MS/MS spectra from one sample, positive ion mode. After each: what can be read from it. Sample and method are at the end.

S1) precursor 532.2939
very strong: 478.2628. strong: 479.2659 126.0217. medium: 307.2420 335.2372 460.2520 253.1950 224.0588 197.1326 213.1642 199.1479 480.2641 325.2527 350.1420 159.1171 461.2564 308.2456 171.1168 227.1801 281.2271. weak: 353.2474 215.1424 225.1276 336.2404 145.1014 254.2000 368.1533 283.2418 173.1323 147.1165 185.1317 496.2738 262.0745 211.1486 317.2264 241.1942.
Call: Level 3: related to the [M+H]+ ion of a known compound, CC(CCC(O)C(C)C(=O)NCCS(=O)(=O)O)C1CCC2C3C(O)CC4CC(O)CCC4(C)C3CC(O)C12C, with -C3H6 (-42.0470 Da). Ion C26H46NO8S+, neutral C26H45NO8S. The formula is firmer than the structure. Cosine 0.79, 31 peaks. Retention time: 4.1 min.
Annotated peaks: 478.2628 = C26H40NO5S+ (3 H2O lost) | 460.2520 = C26H38NO4S+ (H8O4 lost) | 353.2474 = C24H33O2+ | 335.2372 = C24H31O+ | 307.2420 = C23H31+ | 253.1950 = C19H25+ | 241.1942 = C18H25+ | 225.1276 = C16H17O+ | 213.1642 = C16H21+ | 211.1486 = C16H19+ | 199.1479 = C15H19+ | 197.1326 = C15H17+ | 185.1317 = C14H17+ | 173.1323 = C13H17+ | 171.1168 = C13H15+ | 159.1171 = C12H15+ | 145.1014 = C11H13+ | 126.0217 = C2H8NO3S+

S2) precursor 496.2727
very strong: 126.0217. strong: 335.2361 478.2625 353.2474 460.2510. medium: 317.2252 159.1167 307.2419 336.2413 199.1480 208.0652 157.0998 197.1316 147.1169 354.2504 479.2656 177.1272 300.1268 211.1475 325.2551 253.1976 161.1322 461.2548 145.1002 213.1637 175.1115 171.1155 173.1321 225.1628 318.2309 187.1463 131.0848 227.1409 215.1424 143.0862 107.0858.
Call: The ion is C26H42NO6S+. Retention time: 4.1 min.
Annotated peaks: 478.2625 = C26H40NO5S+ (H2O lost) | 460.2510 = C26H38NO4S+ (2 H2O lost) | 353.2474 = C24H33O2+ | 335.2361 = C24H31O+ | 325.2551 = C20H37OS+ | 317.2252 = C24H29+ | 307.2419 = C23H31+ | 300.1268 = C14H22NO4S+ | 253.1976 = C16H29S+ | 225.1628 = C17H21+ | 215.1424 = C15H19O+ | 213.1637 = C16H21+ | 211.1475 = C16H19+ | 199.1480 = C15H19+ | 197.1316 = C15H17+ | 177.1272 = C12H17O+ | 175.1115 = C12H15O+ | 173.1321 = C13H17+ | 171.1155 = C13H15+ | 161.1322 = C12H17+ | 159.1167 = C12H15+ | 145.1002 = C11H13+ | 143.0862 = C11H11+ | 131.0848 = C10H11+ | 126.0217 = C2H8NO3S+ | 107.0858 = C8H11+

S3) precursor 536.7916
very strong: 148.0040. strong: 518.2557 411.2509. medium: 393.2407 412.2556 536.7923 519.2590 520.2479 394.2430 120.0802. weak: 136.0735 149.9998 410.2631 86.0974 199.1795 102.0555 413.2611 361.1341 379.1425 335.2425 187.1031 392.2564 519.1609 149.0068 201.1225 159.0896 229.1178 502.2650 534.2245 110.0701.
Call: No confident match or formula. Retention time: 4.2 min.

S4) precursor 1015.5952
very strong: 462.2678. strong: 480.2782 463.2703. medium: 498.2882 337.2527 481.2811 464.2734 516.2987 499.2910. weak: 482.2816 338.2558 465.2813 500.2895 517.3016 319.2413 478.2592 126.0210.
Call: No confident match or formula. Retention time: 4.3 min.

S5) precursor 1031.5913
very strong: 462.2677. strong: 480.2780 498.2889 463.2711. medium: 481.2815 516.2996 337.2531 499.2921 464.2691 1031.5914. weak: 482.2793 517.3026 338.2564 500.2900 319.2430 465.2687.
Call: The ion is C52H91N2O14S2+. Retention time: 4.3 min.
Annotated peaks: 1031.5914 = precursor | 337.2531 = C24H33O+

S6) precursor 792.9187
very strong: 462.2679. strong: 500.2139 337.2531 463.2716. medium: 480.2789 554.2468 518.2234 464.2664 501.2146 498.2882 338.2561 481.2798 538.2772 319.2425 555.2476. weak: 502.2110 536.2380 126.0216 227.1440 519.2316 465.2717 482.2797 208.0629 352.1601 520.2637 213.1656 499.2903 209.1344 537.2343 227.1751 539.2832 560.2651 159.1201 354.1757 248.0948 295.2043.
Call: Not annotated. Retention time: 4.3 min.

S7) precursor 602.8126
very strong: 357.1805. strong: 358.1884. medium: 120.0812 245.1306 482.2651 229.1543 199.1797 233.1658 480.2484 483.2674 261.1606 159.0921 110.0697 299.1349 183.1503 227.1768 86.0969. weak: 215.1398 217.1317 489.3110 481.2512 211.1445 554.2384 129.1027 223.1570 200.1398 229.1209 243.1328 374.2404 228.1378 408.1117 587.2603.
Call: No confident match or formula. Retention time: 4.5 min.

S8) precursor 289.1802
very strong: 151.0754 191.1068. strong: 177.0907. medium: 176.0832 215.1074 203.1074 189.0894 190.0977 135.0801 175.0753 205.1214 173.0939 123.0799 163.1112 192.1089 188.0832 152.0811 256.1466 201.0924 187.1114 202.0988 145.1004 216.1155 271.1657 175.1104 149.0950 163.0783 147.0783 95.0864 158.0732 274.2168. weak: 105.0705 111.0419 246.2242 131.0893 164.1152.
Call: The ion is C18H25O3+. Retention time: 4.6 min.
Annotated peaks: 205.1214 = C13H17O2+ (C5H8O lost) | 191.1068 = C12H15O2+ (C6H10O lost) | 190.0977 = C12H14O2+• | 188.0832 = C12H12O2+• | 187.1114 = C13H15O+ | 177.0907 = C11H13O2+ | 176.0832 = C11H12O2+• | 175.1104 = C12H15O+ | 175.0753 = C11H11O2+ | 163.1112 = C11H15O+ | 151.0754 = C9H11O2+ | 149.0950 = C10H13O+ | 145.1004 = C11H13+ | 135.0801 = C9H11O+ | 123.0799 = C8H11O+ | 105.0705 = C8H9+

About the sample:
Species: Mus musculus
Acquired on: impact
Method: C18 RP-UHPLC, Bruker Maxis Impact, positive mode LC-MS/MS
Tags: GNPS, Metabolomics, mus musculus
Accession: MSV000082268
